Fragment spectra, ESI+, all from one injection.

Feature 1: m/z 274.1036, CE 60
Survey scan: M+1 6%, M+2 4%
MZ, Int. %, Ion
51.941, 2, 
53.040, 3, 
55.055, 2, 
55.935, 10, 
68.050, 4, 
69.034, 2, 
70.066, 100, C4H8N+
72.938, 8, 
80.050, 2, 
82.056, 2, 
82.066, 2, 
84.045, 3, 
84.082, 11, C5H10N+
97.029, 2, 
130.051, 2, 
175.050, 2, 
207.853, 2, 
210.087, 3, 
228.098, 36, C9H14N3O4+
264.800, 2, 
274.102, 4, C10H16N3O6+ precursor
Assignment: Ion formula C10H16N3O6+; adduct and structure open. (p = 0.95). Eluted at 2.2 min.

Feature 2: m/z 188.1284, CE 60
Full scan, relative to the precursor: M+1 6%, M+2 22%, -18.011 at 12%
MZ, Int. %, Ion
53.039, 4, 
55.055, 100, C4H7+
55.935, 15, 
56.050, 11, C3H6N+
56.943, 16, 
56.966, 6, 
59.050, 22, C3H7O+
60.045, 4, C2H6NO+
68.050, 6, C4H6N+
69.034, 4, 
70.066, 90, C4H8N+
72.045, 3, 
72.082, 14, C4H10N+
72.938, 27, 
82.066, 35, C5H8N+
83.050, 17, C5H7O+
84.045, 15, C4H6NO+
84.081, 37, C5H10N+
86.061, 4, C4H8NO+
88.077, 19, C4H10NO+
90.948, 12, 
100.076, 6, C5H10NO+
101.060, 35, C5H9O2+
108.082, 3, 
110.061, 4, C6H8NO+
113.964, 13, 
119.968, 4, 
120.965, 6, 
123.080, 6, 
124.076, 7, C7H10NO+
126.092, 17, C7H12NO+
128.071, 24, C6H10NO2+
131.975, 5, 
142.087, 14, C7H12NO2+
170.117, 15, 
188.128, 99, C9H18NO3+ precursor
Assignment: Ion formula C9H18NO3+; adduct and structure open. (p = 0.96). Eluted at 2.2 min.

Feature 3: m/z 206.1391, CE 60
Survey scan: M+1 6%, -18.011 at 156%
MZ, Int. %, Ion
55.055, 79, C4H7+
55.935, 14, 
56.050, 11, C3H6N+
57.071, 8, C4H9+
58.066, 13, C3H8N+
59.050, 16, C3H7O+
65.039, 12, C5H5+
66.043, 15, 
67.055, 19, C5H7+
68.889, 7, 
70.066, 13, C4H8N+
71.050, 45, C4H7O+
72.938, 30, 
77.948, 9, 
84.081, 8, C5H10N+
85.066, 12, C5H9O+
88.077, 9, C4H10NO+
88.082, 7, 
90.949, 12, 
100.076, 13, C5H10NO+
101.060, 9, C5H9O2+
137.181, 7, 
142.123, 9, C8H16NO+
146.081, 10, 
150.027, 32, 
160.097, 10, C7H14NO3+
188.091, 9, 
188.128, 14, 
206.139, 100, C9H20NO4+ precursor
Assignment: Ion formula C9H20NO4+; adduct and structure open. (p = 0.99). Eluted at 2.3 min.

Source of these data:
Instrument: Thermo Q Exactive Orbitrap
Run type: pooled QC
Sample: duration: 2 weeks; chromatography: Reversed phase; ACQUITY UPLC HSS T3 (100 x 2.1mm, 1.8um); material: Feces
Project: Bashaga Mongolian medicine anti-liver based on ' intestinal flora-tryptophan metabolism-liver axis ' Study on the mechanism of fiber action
